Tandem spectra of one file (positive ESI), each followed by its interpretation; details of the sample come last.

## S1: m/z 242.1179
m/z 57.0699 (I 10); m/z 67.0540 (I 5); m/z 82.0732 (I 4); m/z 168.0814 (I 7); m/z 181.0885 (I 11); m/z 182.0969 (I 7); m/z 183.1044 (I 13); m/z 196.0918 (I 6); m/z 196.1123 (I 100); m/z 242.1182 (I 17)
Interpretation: Ion C15H16NO2+, likely [M+H]+ of C15H15NO2; structure open. It comes off at 6.3 min.
Peak formulas, by exact mass: 242.1182 = C15H16NO2+ (precursor) | 196.1123 = C14H14N+ | 183.1044 = C13H13N+• | 182.0969 = C13H12N+ | 181.0885 = C13H11N+• | 168.0814 = C12H10N+ | 67.0540 = C5H7+ | 57.0699 = C4H9+

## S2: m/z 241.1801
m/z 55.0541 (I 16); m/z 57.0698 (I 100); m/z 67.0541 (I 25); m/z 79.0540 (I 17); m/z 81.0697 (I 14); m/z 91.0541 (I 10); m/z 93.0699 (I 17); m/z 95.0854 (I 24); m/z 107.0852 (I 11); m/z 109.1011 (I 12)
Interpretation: Ion C14H25O3+, likely [M+H]+ of C14H24O3; structure open. It comes off at 6.3 min.
Peak formulas, by exact mass: 109.1011 = C8H13+ | 107.0852 = C8H11+ | 95.0854 = C7H11+ | 93.0699 = C7H9+ | 91.0541 = C7H7+ | 81.0697 = C6H9+ | 79.0540 = C6H7+ | 67.0541 = C5H7+ | 57.0698 = C4H9+ | 55.0541 = C4H7+

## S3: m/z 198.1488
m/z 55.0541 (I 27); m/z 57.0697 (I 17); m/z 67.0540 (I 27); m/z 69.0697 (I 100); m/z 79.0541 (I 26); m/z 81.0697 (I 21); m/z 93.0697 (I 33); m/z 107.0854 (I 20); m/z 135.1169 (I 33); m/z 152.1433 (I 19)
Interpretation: Ion formula C11H20NO2+; adduct and structure open. It comes off at 5.4 min.
Peak formulas, by exact mass: 152.1433 = C10H18N+ | 135.1169 = C10H15+ | 107.0854 = C8H11+ | 93.0697 = C7H9+ | 81.0697 = C6H9+ | 79.0541 = C6H7+ | 69.0697 = C5H9+ | 67.0540 = C5H7+ | 57.0697 = C4H9+ | 55.0541 = C4H7+

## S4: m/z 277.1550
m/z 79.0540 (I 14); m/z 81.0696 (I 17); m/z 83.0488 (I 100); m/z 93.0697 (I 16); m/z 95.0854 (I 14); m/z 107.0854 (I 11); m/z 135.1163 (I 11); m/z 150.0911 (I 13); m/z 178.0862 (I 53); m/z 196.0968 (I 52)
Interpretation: Best ion formula, uncertain: C15H21N2O3+. It comes off at 6.4 min.
Peak formulas, by exact mass: 196.0968 = C10H14NO3+ | 178.0862 = C10H12NO2+ | 150.0911 = C9H12NO+ | 135.1163 = C10H15+ | 107.0854 = C8H11+ | 95.0854 = C7H11+ | 93.0697 = C7H9+ | 83.0488 = C5H7O+ | 81.0696 = C6H9+ | 79.0540 = C6H7+

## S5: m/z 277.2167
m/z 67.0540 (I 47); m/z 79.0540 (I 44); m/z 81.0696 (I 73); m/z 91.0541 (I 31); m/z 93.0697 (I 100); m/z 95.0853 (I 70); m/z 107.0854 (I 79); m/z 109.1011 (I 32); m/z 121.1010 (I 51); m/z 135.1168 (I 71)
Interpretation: Ion formula C18H29O2+; adduct and structure open. It comes off at 7.1 min.
Peak formulas, by exact mass: 135.1168 = C10H15+ | 121.1010 = C9H13+ | 109.1011 = C8H13+ | 107.0854 = C8H11+ | 95.0853 = C7H11+ | 93.0697 = C7H9+ | 91.0541 = C7H7+ | 81.0696 = C6H9+ | 79.0540 = C6H7+ | 67.0540 = C5H7+

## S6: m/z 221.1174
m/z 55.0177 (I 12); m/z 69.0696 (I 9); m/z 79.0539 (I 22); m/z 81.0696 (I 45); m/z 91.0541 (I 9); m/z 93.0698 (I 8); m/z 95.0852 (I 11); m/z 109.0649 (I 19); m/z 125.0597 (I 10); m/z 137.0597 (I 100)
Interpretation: Ion formula C13H17O3+; adduct and structure open. It comes off at 7.2 min.
Peak formulas, by exact mass: 137.0597 = C8H9O2+ | 125.0597 = C7H9O2+ | 109.0649 = C7H9O+ | 95.0852 = C7H11+ | 93.0698 = C7H9+ | 91.0541 = C7H7+ | 81.0696 = C6H9+ | 79.0539 = C6H7+ | 69.0696 = C5H9+ | 55.0177 = C3H3O+

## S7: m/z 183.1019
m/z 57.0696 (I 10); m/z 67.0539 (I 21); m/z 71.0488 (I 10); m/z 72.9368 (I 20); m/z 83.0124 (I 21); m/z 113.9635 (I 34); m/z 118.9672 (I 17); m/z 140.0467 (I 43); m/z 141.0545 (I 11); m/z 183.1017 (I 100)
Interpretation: Ion C10H15O3+, likely [M+H]+ of C10H14O3; structure open. Class: Pyrans. It comes off at 5.9 min.
Peak formulas, by exact mass: 183.1017 = C10H15O3+ (precursor) | 141.0545 = C7H9O3+ | 140.0467 = C7H8O3+• | 83.0124 = C4H3O2+ | 71.0488 = C4H7O+ | 67.0539 = C5H7+ | 57.0696 = C4H9+
Structure candidates for C10H14O3 [M+H]+, most likely first: Germicidin I, Cc1c(O)cc(CC(C)C)oc1=O, p=11% | Germicidin J, CCCCc1cc(O)c(C)c(=O)o1, p=7% | something else, p=82%

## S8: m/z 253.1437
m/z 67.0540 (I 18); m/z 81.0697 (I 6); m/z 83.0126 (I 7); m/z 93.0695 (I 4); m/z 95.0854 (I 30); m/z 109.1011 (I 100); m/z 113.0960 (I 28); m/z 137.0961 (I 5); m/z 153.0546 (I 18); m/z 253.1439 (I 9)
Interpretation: Ion C14H21O4+, likely [M+H]+ of C14H20O4; structure open. It comes off at 6.1 min.
Peak formulas, by exact mass: 253.1439 = C14H21O4+ (precursor) | 153.0546 = C8H9O3+ | 137.0961 = C9H13O+ | 113.0960 = C7H13O+ | 109.1011 = C8H13+ | 95.0854 = C7H11+ | 83.0126 = C4H3O2+ | 81.0697 = C6H9+ | 67.0540 = C5H7+
Structure candidates for C14H20O4 [M+H]+, most likely first: 4-hydroxy-3-methyl-6-[(5R)-5-methyl-6-oxoheptyl]pyran-2-one, CC(=O)C(C)CCCCc1cc(O)c(C)c(=O)o1, p=44% | something else, p=56%

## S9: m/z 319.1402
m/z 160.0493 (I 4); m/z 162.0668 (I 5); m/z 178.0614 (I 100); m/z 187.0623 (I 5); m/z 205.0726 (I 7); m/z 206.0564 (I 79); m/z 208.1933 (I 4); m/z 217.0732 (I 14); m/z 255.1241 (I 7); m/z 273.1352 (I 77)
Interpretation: Ion C15H19N4O4+, likely [M+H]+ of C15H18N4O4; structure open. Class: Carboxylic acids and derivatives. It comes off at 5.9 min.
Peak formulas, by exact mass: 273.1352 = C14H17N4O2+ | 255.1241 = C14H15N4O+ | 217.0732 = C12H11NO3+• | 206.0564 = C9H8N3O3+ | 205.0726 = C9H9N4O2+ | 178.0614 = C8H8N3O2+ | 162.0668 = C8H8N3O+
Structure candidates for C15H18N4O4 [M+H]+, most likely first: CCC(C)C(NC(=O)c1ccc2nc(C)[nH]c(=O)c2n1)C(=O)O (in silico), p=15% | something else, p=85%

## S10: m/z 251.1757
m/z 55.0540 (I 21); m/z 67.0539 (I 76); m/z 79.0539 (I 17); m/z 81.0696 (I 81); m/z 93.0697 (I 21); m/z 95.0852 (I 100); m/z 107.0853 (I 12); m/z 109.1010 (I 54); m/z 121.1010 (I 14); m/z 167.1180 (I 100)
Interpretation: Ion C14H23N2O2+, likely [M+H]+ of C14H22N2O2; structure open. It comes off at 5.8 min.
Peak formulas, by exact mass: 167.1180 = C9H15N2O+ | 121.1010 = C9H13+ | 109.1010 = C8H13+ | 107.0853 = C8H11+ | 95.0852 = C7H11+ | 93.0697 = C7H9+ | 81.0696 = C6H9+ | 79.0539 = C6H7+ | 67.0539 = C5H7+ | 55.0540 = C4H7+

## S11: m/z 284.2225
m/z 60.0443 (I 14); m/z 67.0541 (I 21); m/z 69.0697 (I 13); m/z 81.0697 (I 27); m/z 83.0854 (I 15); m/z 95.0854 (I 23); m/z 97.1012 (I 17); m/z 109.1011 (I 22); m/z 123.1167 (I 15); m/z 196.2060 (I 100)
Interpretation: Ion C16H30NO3+, likely [M+H]+ of C16H29NO3; structure open. Class: Carboxylic acids and derivatives. It comes off at 7.1 min.
Peak formulas, by exact mass: 196.2060 = C13H26N+ | 123.1167 = C9H15+ | 109.1011 = C8H13+ | 97.1012 = C7H13+ | 95.0854 = C7H11+ | 83.0854 = C6H11+ | 81.0697 = C6H9+ | 69.0697 = C5H9+ | 67.0541 = C5H7+ | 60.0443 = C2H6NO+
Structure candidates for C16H29NO3 [M+H]+, most likely first: CCCCC=CCCCCCCC(NC(C)=O)C(=O)O (in silico), p=14% | something else, p=86%

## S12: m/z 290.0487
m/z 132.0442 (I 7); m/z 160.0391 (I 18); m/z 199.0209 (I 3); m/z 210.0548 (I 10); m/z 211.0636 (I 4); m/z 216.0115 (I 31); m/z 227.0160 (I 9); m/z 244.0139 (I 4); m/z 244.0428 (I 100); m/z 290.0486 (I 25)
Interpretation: Ion C14H12NO4S+, likely [M+H]+ of C14H11NO4S; structure open. It comes off at 7.0 min.
Peak formulas, by exact mass: 290.0486 = C14H12NO4S+ (precursor) | 244.0428 = C13H10NO2S+ | 227.0160 = C13H7O2S+ | 216.0115 = C11H6NO2S+ | 210.0548 = C13H8NO2+ | 160.0391 = C9H6NO2+ | 132.0442 = C8H6NO+

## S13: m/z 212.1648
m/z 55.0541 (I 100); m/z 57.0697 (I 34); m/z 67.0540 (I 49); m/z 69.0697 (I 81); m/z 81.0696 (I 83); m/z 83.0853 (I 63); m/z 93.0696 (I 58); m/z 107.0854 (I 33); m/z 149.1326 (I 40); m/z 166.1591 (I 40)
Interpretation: Ion formula C12H22NO2+; adduct and structure open. It comes off at 6.2 min.
Peak formulas, by exact mass: 166.1591 = C11H20N+ | 149.1326 = C11H17+ | 107.0854 = C8H11+ | 93.0696 = C7H9+ | 83.0853 = C6H11+ | 81.0696 = C6H9+ | 69.0697 = C5H9+ | 67.0540 = C5H7+ | 57.0697 = C4H9+ | 55.0541 = C4H7+
Structure candidates, most likely first: 12-amino-12-oxododecanoic acid, NC(=O)CCCCCCCCCCC(=O)O as [M+H-H2O]+ (in silico), p=6% | azacyclotridecane-2,13-dione, O=C1CCCCCCCCCCC(=O)N1 as [M+H]+, p=6% | something else, p=88%

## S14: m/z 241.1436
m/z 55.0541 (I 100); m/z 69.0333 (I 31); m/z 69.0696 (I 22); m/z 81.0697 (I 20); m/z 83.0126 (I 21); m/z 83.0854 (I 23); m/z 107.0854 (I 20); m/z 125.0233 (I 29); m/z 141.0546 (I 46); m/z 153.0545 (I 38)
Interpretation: Ion C13H21O4+, likely [M+H]+ of C13H20O4; structure open. It comes off at 6.4 min.
Peak formulas, by exact mass: 153.0545 = C8H9O3+ | 141.0546 = C7H9O3+ | 125.0233 = C6H5O3+ | 107.0854 = C8H11+ | 83.0854 = C6H11+ | 83.0126 = C4H3O2+ | 81.0697 = C6H9+ | 69.0696 = C5H9+ | 69.0333 = C4H5O+ | 55.0541 = C4H7+
Structure candidates for C13H20O4 [M+H]+, most likely first: Violapyrone L, Cc1c(O)cc(CCCC(O)C(C)C)oc1=O, p=11% | Violapyrone F, Cc1c(O)cc(CCCCC(C)(C)O)oc1=O, p=4% | something else, p=85%

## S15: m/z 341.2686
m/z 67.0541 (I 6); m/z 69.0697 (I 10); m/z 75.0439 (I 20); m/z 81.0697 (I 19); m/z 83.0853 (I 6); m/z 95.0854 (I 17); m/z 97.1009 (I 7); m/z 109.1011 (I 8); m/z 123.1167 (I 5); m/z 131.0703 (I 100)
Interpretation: Ion formula C20H37O4+; adduct and structure open. It comes off at 7.1 min.
Peak formulas, by exact mass: 131.0703 = C6H11O3+ | 123.1167 = C9H15+ | 109.1011 = C8H13+ | 97.1009 = C7H13+ | 95.0854 = C7H11+ | 83.0853 = C6H11+ | 81.0697 = C6H9+ | 75.0439 = C3H7O2+ | 69.0697 = C5H9+ | 67.0541 = C5H7+

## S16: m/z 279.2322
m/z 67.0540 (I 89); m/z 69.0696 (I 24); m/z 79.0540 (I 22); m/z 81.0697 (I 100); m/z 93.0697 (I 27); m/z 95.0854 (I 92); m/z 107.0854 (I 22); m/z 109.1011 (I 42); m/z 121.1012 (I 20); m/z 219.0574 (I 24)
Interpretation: Ion formula C18H31O2+; adduct and structure open. Class: Fatty Acyls. It comes off at 7.0 min.
Peak formulas, by exact mass: 121.1012 = C9H13+ | 109.1011 = C8H13+ | 107.0854 = C8H11+ | 95.0854 = C7H11+ | 93.0697 = C7H9+ | 81.0697 = C6H9+ | 79.0540 = C6H7+ | 69.0696 = C5H9+ | 67.0540 = C5H7+

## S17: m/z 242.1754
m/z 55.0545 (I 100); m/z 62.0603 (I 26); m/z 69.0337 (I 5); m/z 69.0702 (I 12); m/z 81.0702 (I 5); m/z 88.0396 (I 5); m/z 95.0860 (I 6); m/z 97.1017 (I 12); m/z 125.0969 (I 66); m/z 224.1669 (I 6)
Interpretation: Ion C13H24NO3+, likely [M+H]+ of C13H23NO3; structure open. Class: Organonitrogen compounds. It comes off at 6.5 min.
Peak formulas, by exact mass: 125.0969 = C8H13O+ | 97.1017 = C7H13+ | 95.0860 = C7H11+ | 88.0396 = C3H6NO2+ | 81.0702 = C6H9+ | 69.0702 = C5H9+ | 69.0337 = C4H5O+ | 62.0603 = C2H8NO+ | 55.0545 = C4H7+
Structure candidates for C13H23NO3 [M+H]+, most likely first: Asenjonamide A, CCCCC=C(C)C(=O)C(C)C(=O)NCCO, p=44% | something else, p=56%

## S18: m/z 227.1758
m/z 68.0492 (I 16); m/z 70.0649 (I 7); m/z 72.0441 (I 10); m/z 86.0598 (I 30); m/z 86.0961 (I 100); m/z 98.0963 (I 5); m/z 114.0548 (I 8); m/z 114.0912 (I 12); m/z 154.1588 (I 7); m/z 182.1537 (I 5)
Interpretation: Ion C12H23N2O2+, likely [M+H]+ of C12H22N2O2; structure open. Class: Carboxylic acids and derivatives. It comes off at 5.7 min.
Peak formulas, by exact mass: 182.1537 = C11H20NO+ | 154.1588 = C10H20N+ | 114.0912 = C6H12NO+ | 114.0548 = C5H8NO2+ | 98.0963 = C6H12N+ | 86.0961 = C5H12N+ | 86.0598 = C4H8NO+ | 72.0441 = C3H6NO+ | 70.0649 = C4H8N+ | 68.0492 = C4H6N+
Structure candidates for C12H22N2O2 [M+H]+, most likely first: Cyclo(L-leucyl-leucyl), CC(C)CC1NC(=O)C(CC(C)C)NC1=O, p=48% | Cyclo-(Leu-Ile), CCC(C)C1N=C(O)C(CC(C)C)N=C1O, p=4% | something else, p=48%

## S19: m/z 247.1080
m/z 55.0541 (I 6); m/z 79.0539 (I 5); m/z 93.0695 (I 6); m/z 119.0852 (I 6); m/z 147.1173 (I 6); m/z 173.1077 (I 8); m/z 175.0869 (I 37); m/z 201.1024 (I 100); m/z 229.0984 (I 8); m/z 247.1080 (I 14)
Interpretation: Ion C13H15N2O3+, likely [M+H]+ of C13H14N2O3; structure open. It comes off at 6.0 min.
Peak formulas, by exact mass: 247.1080 = C13H15N2O3+ (precursor) | 201.1024 = C12H13N2O+ | 175.0869 = C10H11N2O+ | 173.1077 = C11H13N2+ | 147.1173 = C11H15+ | 119.0852 = C9H11+ | 93.0695 = C7H9+ | 79.0539 = C6H7+ | 55.0541 = C4H7+
Structure candidates for C13H14N2O3 [M+H]+, most likely first: Cc1nc2cccc(OC(C)C(=O)O)c2nc1C (in silico), p=6% | 2-[(6-methoxyquinolin-8-yl)amino]propanoic acid, COc1cc(NC(C)C(=O)O)c2ncccc2c1, p=4% | something else, p=90%

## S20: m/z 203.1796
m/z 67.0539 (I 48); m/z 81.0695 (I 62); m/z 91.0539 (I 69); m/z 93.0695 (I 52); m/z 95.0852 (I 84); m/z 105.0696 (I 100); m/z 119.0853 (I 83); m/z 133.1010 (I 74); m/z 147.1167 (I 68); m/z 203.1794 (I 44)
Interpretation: Ion formula C15H23+; adduct and structure open. It comes off at 6.6 min.
Peak formulas, by exact mass: 203.1794 = C15H23+ (precursor) | 147.1167 = C11H15+ | 133.1010 = C10H13+ | 119.0853 = C9H11+ | 105.0696 = C8H9+ | 95.0852 = C7H11+ | 93.0695 = C7H9+ | 91.0539 = C7H7+ | 81.0695 = C6H9+ | 67.0539 = C5H7+

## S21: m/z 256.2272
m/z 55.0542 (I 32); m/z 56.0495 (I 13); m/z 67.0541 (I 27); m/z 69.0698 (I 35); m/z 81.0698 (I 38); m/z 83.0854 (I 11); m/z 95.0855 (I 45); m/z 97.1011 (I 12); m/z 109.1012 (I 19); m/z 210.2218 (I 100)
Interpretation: Ion C15H30NO2+, likely [M+H]+ of C15H29NO2; structure open. It comes off at 5.7 min.
Peak formulas, by exact mass: 210.2218 = C14H28N+ | 109.1012 = C8H13+ | 97.1011 = C7H13+ | 95.0855 = C7H11+ | 83.0854 = C6H11+ | 81.0698 = C6H9+ | 69.0698 = C5H9+ | 67.0541 = C5H7+ | 56.0495 = C3H6N+ | 55.0542 = C4H7+
Structure candidates for C15H29NO2 [M+H]+, most likely first: 6-nonylpiperidine-2-carboxylic acid, CCCCCCCCCC1CCCC(C(=O)O)N1, p=19% | CCCCCCC=CCCCCCC(N)C(=O)O (in silico), p=14% | something else, p=67%

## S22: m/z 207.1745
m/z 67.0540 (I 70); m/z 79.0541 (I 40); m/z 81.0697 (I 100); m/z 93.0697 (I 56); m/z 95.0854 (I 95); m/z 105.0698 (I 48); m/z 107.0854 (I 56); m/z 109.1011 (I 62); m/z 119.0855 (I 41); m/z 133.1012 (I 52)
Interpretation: Ion formula C14H23O+; adduct and structure open. It comes off at 5.9 min.
Peak formulas, by exact mass: 133.1012 = C10H13+ | 119.0855 = C9H11+ | 109.1011 = C8H13+ | 107.0854 = C8H11+ | 105.0698 = C8H9+ | 95.0854 = C7H11+ | 93.0697 = C7H9+ | 81.0697 = C6H9+ | 79.0541 = C6H7+ | 67.0540 = C5H7+

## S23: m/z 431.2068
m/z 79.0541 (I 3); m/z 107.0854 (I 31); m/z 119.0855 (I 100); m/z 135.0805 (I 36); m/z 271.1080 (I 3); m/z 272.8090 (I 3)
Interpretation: Ion formula C24H31O7+; adduct and structure open. It comes off at 7.4 min.
Peak formulas, by exact mass: 135.0805 = C9H11O+ | 119.0855 = C9H11+ | 107.0854 = C8H11+

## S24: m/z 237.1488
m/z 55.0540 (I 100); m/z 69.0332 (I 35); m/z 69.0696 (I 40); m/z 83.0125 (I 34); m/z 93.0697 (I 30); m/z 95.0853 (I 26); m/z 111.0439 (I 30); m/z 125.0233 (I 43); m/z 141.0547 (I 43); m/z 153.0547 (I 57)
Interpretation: Ion formula C14H21O3+; adduct and structure open. It comes off at 5.8 min.
Peak formulas, by exact mass: 153.0547 = C8H9O3+ | 141.0547 = C7H9O3+ | 125.0233 = C6H5O3+ | 111.0439 = C6H7O2+ | 95.0853 = C7H11+ | 93.0697 = C7H9+ | 83.0125 = C4H3O2+ | 69.0696 = C5H9+ | 69.0332 = C4H5O+ | 55.0540 = C4H7+

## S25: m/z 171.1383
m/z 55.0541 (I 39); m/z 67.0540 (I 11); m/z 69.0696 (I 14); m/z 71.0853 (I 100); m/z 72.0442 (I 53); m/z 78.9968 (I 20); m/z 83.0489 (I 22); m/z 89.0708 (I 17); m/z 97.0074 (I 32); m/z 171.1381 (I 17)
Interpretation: Ion C10H19O2+, likely [M+H]+ of C10H18O2; structure open. It comes off at 5.4 min.
Peak formulas, by exact mass: 171.1381 = C10H19O2+ (precursor) | 83.0489 = C5H7O+ | 71.0853 = C5H11+ | 69.0696 = C5H9+ | 67.0540 = C5H7+ | 55.0541 = C4H7+

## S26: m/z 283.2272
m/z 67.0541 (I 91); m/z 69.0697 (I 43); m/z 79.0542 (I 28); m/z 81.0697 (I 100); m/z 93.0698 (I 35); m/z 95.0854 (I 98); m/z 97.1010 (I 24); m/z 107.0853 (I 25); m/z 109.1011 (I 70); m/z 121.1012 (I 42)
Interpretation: Level 3: related to FA 18:2;O, with -CH2 (-14.0157 Da). That gives C17H30O3 ([M+H]+). Probably one CH2 fewer (demethylated form or lower homolog); the site is not known. The link is tentative. It comes off at 6.3 min.
Peak formulas, by exact mass: 121.1012 = C9H13+ | 109.1011 = C8H13+ | 107.0853 = C8H11+ | 97.1010 = C7H13+ | 95.0854 = C7H11+ | 93.0698 = C7H9+ | 81.0697 = C6H9+ | 79.0542 = C6H7+ | 69.0697 = C5H9+ | 67.0541 = C5H7+

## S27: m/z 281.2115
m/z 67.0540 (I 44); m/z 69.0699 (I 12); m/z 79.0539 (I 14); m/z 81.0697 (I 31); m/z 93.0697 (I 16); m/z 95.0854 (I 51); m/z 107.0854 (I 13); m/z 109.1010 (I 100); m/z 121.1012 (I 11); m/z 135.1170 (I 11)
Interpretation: Ion formula C17H29O3+; adduct and structure open. It comes off at 6.5 min.
Peak formulas, by exact mass: 135.1170 = C10H15+ | 121.1012 = C9H13+ | 109.1010 = C8H13+ | 107.0854 = C8H11+ | 95.0854 = C7H11+ | 93.0697 = C7H9+ | 81.0697 = C6H9+ | 79.0539 = C6H7+ | 69.0699 = C5H9+ | 67.0540 = C5H7+

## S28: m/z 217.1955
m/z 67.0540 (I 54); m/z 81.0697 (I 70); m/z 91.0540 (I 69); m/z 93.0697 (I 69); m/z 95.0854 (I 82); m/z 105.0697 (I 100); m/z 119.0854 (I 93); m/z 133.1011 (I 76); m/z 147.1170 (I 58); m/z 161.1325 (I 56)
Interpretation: Ion formula C16H25+; adduct and structure open. It comes off at 7.2 min.
Peak formulas, by exact mass: 161.1325 = C12H17+ | 147.1170 = C11H15+ | 133.1011 = C10H13+ | 119.0854 = C9H11+ | 105.0697 = C8H9+ | 95.0854 = C7H11+ | 93.0697 = C7H9+ | 91.0540 = C7H7+ | 81.0697 = C6H9+ | 67.0540 = C5H7+

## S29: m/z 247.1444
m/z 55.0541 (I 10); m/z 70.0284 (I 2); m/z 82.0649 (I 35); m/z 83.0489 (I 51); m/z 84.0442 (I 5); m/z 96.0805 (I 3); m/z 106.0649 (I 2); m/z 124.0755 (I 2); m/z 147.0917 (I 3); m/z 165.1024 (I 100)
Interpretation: Ion formula C14H19N2O2+; adduct and structure open. It comes off at 5.7 min.
Peak formulas, by exact mass: 165.1024 = C9H13N2O+ | 84.0442 = C4H6NO+ | 83.0489 = C5H7O+ | 82.0649 = C5H8N+ | 55.0541 = C4H7+

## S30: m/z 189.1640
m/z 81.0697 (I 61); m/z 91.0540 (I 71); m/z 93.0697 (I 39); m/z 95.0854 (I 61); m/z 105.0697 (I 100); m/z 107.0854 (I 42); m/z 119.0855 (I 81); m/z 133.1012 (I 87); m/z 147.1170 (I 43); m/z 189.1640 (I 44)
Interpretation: Ion formula C14H21+; adduct and structure open. It comes off at 5.9 min.
Peak formulas, by exact mass: 189.1640 = C14H21+ (precursor) | 147.1170 = C11H15+ | 133.1012 = C10H13+ | 119.0855 = C9H11+ | 107.0854 = C8H11+ | 105.0697 = C8H9+ | 95.0854 = C7H11+ | 93.0697 = C7H9+ | 91.0540 = C7H7+ | 81.0697 = C6H9+

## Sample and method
Sample origin: Amycolatopsis japonicum
MS platform: Orbitrap ID-X
Preparation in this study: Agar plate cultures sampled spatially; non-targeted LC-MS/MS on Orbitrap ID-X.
Run details: setting: agar plate
Project: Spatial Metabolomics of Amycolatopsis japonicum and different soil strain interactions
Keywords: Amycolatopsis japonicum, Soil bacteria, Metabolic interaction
